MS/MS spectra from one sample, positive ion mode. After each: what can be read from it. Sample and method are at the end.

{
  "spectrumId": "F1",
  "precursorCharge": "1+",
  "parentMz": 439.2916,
  "ions": [[86.0965, 32, "C5H12N+"], [98.0601, 17, "C5H8NO+"], [126.0550, 17, "C6H8NO2+"], [183.1492, 60, "C10H19N2O+"], [195.1128, 5, "C10H15N2O2+"], [211.1441, 62, "C11H19N2O2+"], [229.1547, 93, "C11H21N2O3+"], [308.1964, 2], [326.2072, 100, "C16H28N3O4+ (loss of C6H11NO)"], [439.2921, 17, "precursor"]]
}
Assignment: C22H39N4O5+; most likely C22H38N4O5 as [M+H]+. No structure assigned. Likely class: Polypeptides. Confidence 0.98. RT = 2.4 min.
Chance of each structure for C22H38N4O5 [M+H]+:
0.09 CC(C)CC(N)C(=O)N1CCCC1C(=O)N1CCCC1C(=O)NC(CC(C)C)C(=O)O
0.07 CCC(C)C(N)C(=O)N1CCCC1C(=O)N1CCCC1C(=O)NC(CC(C)C)C(=O)O (in silico)
0.04 CCC(C)C(NC(=O)C1CCCN1C(=O)C1CCCN1C(=O)C(N)CC(C)C)C(=O)O (in silico)
0.04 CCC(C)C(N)C(=O)N1CCCC1C(=O)N1CCCC1C(=O)NC(C(=O)O)C(C)CC (in silico)
0.76 other

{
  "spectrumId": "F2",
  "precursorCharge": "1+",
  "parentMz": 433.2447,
  "ions": [[84.0809, 3], [86.0966, 31, "C5H12N+"], [98.0602, 4], [120.0808, 12, "C8H10N+"], [126.0550, 3], [127.0867, 10, "C6H11N2O+"], [129.1013, 2], [146.1175, 3], [155.0816, 43, "C7H11N2O2+"], [166.0865, 7, "C9H12NO2+"], [173.0922, 3], [177.1017, 3], [183.1492, 17, "C10H19N2O+"], [211.1440, 14, "C11H19N2O2+"], [223.1078, 12, "C11H15N2O3+"], [268.1642, 3], [320.1605, 100, "C16H22N3O4+ (loss of C6H11NO)"], [433.2461, 34, "precursor"]]
}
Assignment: C22H33N4O5+; most likely C22H32N4O5 as [M+H]+. No structure assigned. Likely class: Polypeptides. Confidence 0.97. RT = 2.5 min

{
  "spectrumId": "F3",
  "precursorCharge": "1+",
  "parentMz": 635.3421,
  "ions": [[86.0966, 21, "C5H12N+"], [98.0600, 3], [101.0711, 3], [120.0807, 2], [126.0549, 6, "C6H8NO2+"], [167.1178, 2], [168.0766, 2], [181.0970, 3], [183.1495, 7, "C10H19N2O+"], [195.1127, 5, "C10H15N2O2+"], [199.1079, 5, "C9H15N2O3+"], [211.1443, 7, "C11H19N2O2+"], [213.1238, 2], [217.1186, 52, "C9H17N2O4+"], [229.1548, 3], [294.1805, 3], [296.1602, 12, "C14H22N3O4+"], [314.1705, 100, "C14H24N3O5+"], [391.2346, 6], [419.2285, 6], [427.2550, 7, "C20H35N4O6+"], [617.3304, 6, "C30H45N6O8+ (loss of H2O)"]]
}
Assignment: C30H47N6O9+; most likely C30H46N6O9 as [M+H]+. No structure assigned. Likely class: Polypeptides. Confidence 0.94. RT = 2.5 min.
Chance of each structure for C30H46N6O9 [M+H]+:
0.13 CC(C)CC(NC(=O)C1CCCN1C(=O)C1CCC(=O)N1)C(=O)N1CCCC1C(=O)N1CCCC1C(=O)NC(C(=O)O)C(C)O (in silico)
0.03 CCC(C)C(NC(=O)C1CCCN1C(=O)C1CCC(=O)N1)C(=O)N1CCCC1C(=O)N1CCCC1C(=O)NC(C(=O)O)C(C)O (in silico)
0.84 other

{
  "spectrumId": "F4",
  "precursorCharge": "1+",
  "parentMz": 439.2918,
  "ions": [[86.0965, 54, "C5H12N+"], [98.0600, 6, "C5H8NO+"], [116.0706, 26, "C5H10NO2+"], [126.0550, 5, "C6H8NO2+"], [183.1492, 82, "C10H19N2O+"], [211.1442, 100, "C11H19N2O2+"], [229.1547, 28, "C11H21N2O3+"], [255.1703, 2], [324.2278, 32, "C17H30N3O3+ (loss of C5H9NO2)"], [326.2072, 18, "C16H28N3O4+ (loss of C6H11NO)"], [439.2915, 26, "precursor"]]
}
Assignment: C22H39N4O5+; most likely C22H38N4O5 as [M+H]+. No structure assigned. Confidence 1.00. RT = 2.5 min.
Chance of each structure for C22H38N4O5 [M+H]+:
0.07 CC(C)CC(N)C(=O)N1CCCC1C(=O)NC(CC(C)C)C(=O)N1CCCC1C(=O)O (in silico)
0.04 CCC(C)C(N)C(=O)N1CCCC1C(=O)NC(CC(C)C)C(=O)N1CCCC1C(=O)O (in silico)
0.03 CCC(C)C(NC(=O)C1CCCN1C(=O)C(N)CC(C)C)C(=O)N1CCCC1C(=O)O (in silico)
0.86 other

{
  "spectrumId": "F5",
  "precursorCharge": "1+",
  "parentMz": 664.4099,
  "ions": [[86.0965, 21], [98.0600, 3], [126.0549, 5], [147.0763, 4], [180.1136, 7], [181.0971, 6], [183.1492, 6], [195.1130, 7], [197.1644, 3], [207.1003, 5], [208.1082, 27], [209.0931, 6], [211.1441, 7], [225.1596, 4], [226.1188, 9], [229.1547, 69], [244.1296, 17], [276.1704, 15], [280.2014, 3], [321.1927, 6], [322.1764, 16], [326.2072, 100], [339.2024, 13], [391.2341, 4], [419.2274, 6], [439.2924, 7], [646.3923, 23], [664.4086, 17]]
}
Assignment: No annotation. RT = 2.6 min

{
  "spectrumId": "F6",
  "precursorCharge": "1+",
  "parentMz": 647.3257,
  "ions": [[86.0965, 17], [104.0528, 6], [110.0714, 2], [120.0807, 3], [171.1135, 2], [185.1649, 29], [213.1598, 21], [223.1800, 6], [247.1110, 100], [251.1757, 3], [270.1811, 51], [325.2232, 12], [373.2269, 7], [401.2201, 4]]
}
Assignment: No annotation. RT = 2.6 min

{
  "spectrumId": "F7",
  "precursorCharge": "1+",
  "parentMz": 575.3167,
  "ions": [[84.0810, 2], [86.0965, 4, "C5H12N+"], [138.0524, 2, "C5H9NNaO2+"], [222.1221, 4, "C9H17N3NaO2+"], [235.1049, 4, "C10H16N2NaO3+"], [250.1164, 1], [268.1265, 3, "C10H19N3NaO4+"], [347.1700, 1], [348.1535, 1], [348.1903, 4, "C16H27N3NaO4+"], [365.1798, 14, "C15H26N4NaO5+"], [445.2068, 6, "C20H30N4NaO6+ (loss of C6H14N2O)"], [461.2506, 2], [462.2328, 40, "C20H33N5NaO6+ (loss of C6H11NO)"], [529.3105, 1], [558.2890, 5, "C26H41N5NaO7+ (loss of NH3)"], [575.3170, 100, "precursor"]]
}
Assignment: C26H44N6NaO7+; most likely C26H44N6O7 as [M+Na]+. No structure assigned. Likely class: Polypeptides. Confidence 0.97. RT = 2.7 min.
Chance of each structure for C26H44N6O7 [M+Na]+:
0.43 CCC(C)C(NC(=O)C(N)CC(N)=O)C(=O)N1CCCC1C(=O)N1CCCC1C(=O)NC(CC(C)C)C(=O)O
0.03 CCC(C)C(NC(=O)C1CCCN1C(=O)C1CCCN1C(=O)C(NC(=O)C(N)CC(N)=O)C(C)CC)C(=O)O (in silico)
0.54 other

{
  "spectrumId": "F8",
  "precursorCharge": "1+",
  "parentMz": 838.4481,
  "ions": [[86.0965, 9, "C5H12N+"], [116.0705, 3], [120.0807, 3], [127.0867, 9, "C6H11N2O+"], [129.1023, 2], [155.0817, 89, "C7H11N2O2+"], [173.0927, 3], [183.0763, 3], [183.1494, 100, "C10H19N2O+"], [211.1444, 9, "C11H19N2O2+"], [213.0862, 3], [217.1341, 22, "C13H17N2O+"], [230.0912, 4], [230.1139, 62, "C9H16N3O4+"], [240.1700, 21, "C12H22N3O2+"], [245.1285, 10, "C14H17N2O2+"], [252.1346, 34, "C12H18N3O3+"], [257.1277, 3], [337.2232, 92], [365.2190, 35], [371.2098, 4], [462.2686, 3], [512.2716, 3], [581.3455, 4], [594.3244, 48, "C27H44N7O8+"], [609.3396, 13], [821.4176, 5, "C41H57N8O10+ (loss of NH3)"], [838.4470, 73, "precursor"]]
}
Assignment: C41H60N9O10+; most likely C41H59N9O10 as [M+H]+. No structure assigned. Likely class: Peptidomimetics. Confidence 0.95. RT = 2.7 min.
Chance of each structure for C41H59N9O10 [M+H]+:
0.45 CCC(C)C(NC(=O)C1CCCN1C(=O)CNC(=O)C1CCCN1C(=O)C(Cc1ccccc1)NC(=O)C1CCCN1)C(=O)N1CCCC1C(=O)NC(CC(N)=O)C(=O)O
0.04 CC(C)CC(NC(=O)C1CCCN1C(=O)CNC(=O)C1CCCN1C(=O)C(Cc1ccccc1)NC(=O)C1CCCN1)C(=O)N1CCCC1C(=O)NC(CC(N)=O)C(=O)O (in silico)
0.51 other

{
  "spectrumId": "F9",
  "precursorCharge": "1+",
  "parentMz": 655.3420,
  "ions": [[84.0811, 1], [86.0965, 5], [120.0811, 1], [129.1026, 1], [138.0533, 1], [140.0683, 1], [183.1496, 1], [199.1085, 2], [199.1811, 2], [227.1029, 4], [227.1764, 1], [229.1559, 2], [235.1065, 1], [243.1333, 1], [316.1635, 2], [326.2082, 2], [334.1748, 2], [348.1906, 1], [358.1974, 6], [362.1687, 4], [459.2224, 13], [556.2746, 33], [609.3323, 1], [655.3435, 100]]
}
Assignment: Unassigned. RT = 2.7 min

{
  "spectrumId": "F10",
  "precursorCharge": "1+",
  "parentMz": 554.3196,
  "ions": [[84.0810, 3], [86.0965, 10, "C5H12N+"], [98.0599, 4, "C5H8NO+"], [116.0705, 4, "C5H10NO2+"], [120.0807, 4, "C8H10N+"], [126.0552, 6, "C6H8NO2+"], [129.1026, 4, "C6H13N2O+"], [183.1493, 11, "C10H19N2O+"], [195.1132, 6, "C10H15N2O2+"], [201.1235, 10, "C9H17N2O3+"], [211.1445, 8, "C11H19N2O2+"], [229.1179, 5, "C10H17N2O4+"], [229.1548, 67, "C11H21N2O3+"], [230.1590, 3], [326.1752, 5], [326.2072, 100, "C16H28N3O4+"], [327.2106, 10]]
}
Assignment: C26H44N5O8+; most likely C26H43N5O8 as [M+H]+. No structure assigned. Likely class: Polypeptides. Confidence 0.91. RT = 2.7 min.
Chance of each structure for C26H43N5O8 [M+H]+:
0.08 CCC(C)C(NC(=O)C1CCCN1C(=O)C1CCCN1C(=O)C(NC(=O)C(N)CC(=O)O)C(C)CC)C(=O)O (in silico)
0.03 CCC(C)C(NC(=O)C(N)CC(=O)O)C(=O)N1CCCC1C(=O)N1CCCC1C(=O)NC(CC(C)C)C(=O)O (in silico)
0.89 other

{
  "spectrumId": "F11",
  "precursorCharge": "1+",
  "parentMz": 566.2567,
  "ions": [[86.0965, 2, "C5H12N+"], [120.0806, 2, "C8H10N+"], [129.1023, 1], [138.0526, 2, "C5H9NNaO2+"], [169.0582, 1], [235.1060, 2, "C10H16N2NaO3+"], [244.0945, 6, "C12H15NNaO3+"], [318.1428, 1, "C14H21N3NaO4+"], [323.1341, 1], [326.2069, 1, "C16H28N3O4+"], [327.2104, 1], [341.1473, 15, "C17H22N2NaO4+"], [363.1657, 2, "C17H23N4O5+"], [392.1954, 4], [420.1891, 2], [438.2000, 28], [521.2372, 28, "C26H34N4NaO6+ (loss of CH3NO)"], [549.2323, 8, "C27H34N4NaO7+ (loss of NH3)"], [566.2584, 100, "precursor"]]
}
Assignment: C27H37N5NaO7+; most likely C27H37N5O7 as [M+Na]+. No structure assigned. Likely class: Polypeptides. Confidence 1.00. RT = 2.7 min

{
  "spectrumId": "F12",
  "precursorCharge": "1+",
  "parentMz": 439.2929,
  "ions": [[86.0965, 42, "C5H12N+"], [98.0601, 18, "C5H8NO+"], [110.0712, 3], [116.0706, 4, "C5H10NO2+"], [120.0808, 4], [126.0550, 16, "C6H8NO2+"], [127.0865, 5, "C6H11N2O+"], [155.0821, 4], [183.1492, 75, "C10H19N2O+"], [195.1129, 5, "C10H15N2O2+"], [211.1442, 77, "C11H19N2O2+"], [215.1388, 2], [229.1548, 99, "C11H21N2O3+"], [308.1960, 3], [324.2287, 6, "C17H30N3O3+ (loss of C5H9NO2)"], [326.1452, 3], [326.2072, 100, "C16H28N3O4+ (loss of C6H11NO)"]]
}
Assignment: C22H39N4O5+; most likely C22H38N4O5 as [M+H]+. No structure assigned. Likely class: Polypeptides. Confidence 1.00. RT = 2.8 min.
Chance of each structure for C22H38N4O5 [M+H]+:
0.12 CC(C)CC(N)C(=O)N1CCCC1C(=O)N1CCCC1C(=O)NC(CC(C)C)C(=O)O
0.07 CCC(C)C(NC(=O)C1CCCN1C(=O)C1CCCN1C(=O)C(N)CC(C)C)C(=O)O (in silico)
0.04 CCC(C)C(N)C(=O)N1CCCC1C(=O)N1CCCC1C(=O)NC(C(=O)O)C(C)CC (in silico)
0.77 other

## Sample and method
Organism: Bacillus subtilis
MS platform: Q-Exactive
Genotype: surfactin (srf) knockout
Study: SystemWide MS course MZmine-GNPS tutorial Test Data
